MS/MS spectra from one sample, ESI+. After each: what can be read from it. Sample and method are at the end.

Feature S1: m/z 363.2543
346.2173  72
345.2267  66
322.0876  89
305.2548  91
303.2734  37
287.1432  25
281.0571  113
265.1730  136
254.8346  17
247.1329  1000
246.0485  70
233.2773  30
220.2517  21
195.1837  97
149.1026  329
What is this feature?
Ion formula C22H35O4+; adduct and structure open. Elutes at 54 s.

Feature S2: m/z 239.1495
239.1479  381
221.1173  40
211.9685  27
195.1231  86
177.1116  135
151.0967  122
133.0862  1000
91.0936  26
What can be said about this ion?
C10H22O6, seen as [M+H]+; assigned to pentaethylene glycol, OCCOCCOCCOCCOCCO. Likely class: Organooxygen compounds. Elutes at 140 s.
Possible structures for C10H22O6 [M+H]+ (probability): pentaethylene glycol, OCCOCCOCCOCCOCCO: 0.93; something else: 0.07

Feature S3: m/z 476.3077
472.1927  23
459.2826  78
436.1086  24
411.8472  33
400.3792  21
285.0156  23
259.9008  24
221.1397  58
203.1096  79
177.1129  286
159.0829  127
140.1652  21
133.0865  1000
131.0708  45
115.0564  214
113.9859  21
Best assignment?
C20H42O11, seen as [M+NH4]+; assigned to decaethylene glycol, OCCOCCOCCOCCOCCOCCOCCOCCOCCOCCO. Likely class: Organooxygen compounds. Elutes at 147 s.
Possible structures for C20H42O11 [M+NH4]+ (probability): decaethylene glycol, OCCOCCOCCOCCOCCOCCOCCOCCOCCOCCO: 0.91; something else: 0.09

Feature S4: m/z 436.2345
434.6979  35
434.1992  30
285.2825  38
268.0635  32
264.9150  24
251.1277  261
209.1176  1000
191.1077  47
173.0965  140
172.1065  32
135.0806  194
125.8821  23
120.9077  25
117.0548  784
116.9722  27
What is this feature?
C23H34NO7+; most likely C23H30O7 as [M+NH4]+. No structure assigned. Likely class: Benzene and substituted derivatives. Elutes at 180 s.
Possible structures for C23H30O7 [M+NH4]+ (probability): CC(=O)OCC(O)COc1ccc(C(C)(C)c2ccc(OCC(O)CO)cc2)cc1 (in silico): 0.20; CC(=O)OC(CO)COc1ccc(C(C)(C)c2ccc(OCC(O)CO)cc2)cc1 (in silico): 0.04; something else: 0.76

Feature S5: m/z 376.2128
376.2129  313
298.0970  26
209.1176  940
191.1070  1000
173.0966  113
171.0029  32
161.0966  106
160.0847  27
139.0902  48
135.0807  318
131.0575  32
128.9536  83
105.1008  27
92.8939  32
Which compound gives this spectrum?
[M+NH4]+, C21H26O5, CC(C)(c1ccc(OCC(O)CO)cc1)c1ccc(OCC2CO2)cc1, Bisphenol A (2,3-dihydroxypropyl) glycidyl ether [level 2] Regioisomers cannot be ruled out by MS2. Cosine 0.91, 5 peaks. Elutes at 173 s.

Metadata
Organism or sample type: Homo sapiens
Instrument: LTQ Orbitrap Velos
Preparation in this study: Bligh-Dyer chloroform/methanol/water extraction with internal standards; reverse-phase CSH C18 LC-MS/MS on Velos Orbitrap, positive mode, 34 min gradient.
Strain: HEK293T
Time: 48 h
Material: cells
Treatment: viral protein ORF3a plasmid
Title: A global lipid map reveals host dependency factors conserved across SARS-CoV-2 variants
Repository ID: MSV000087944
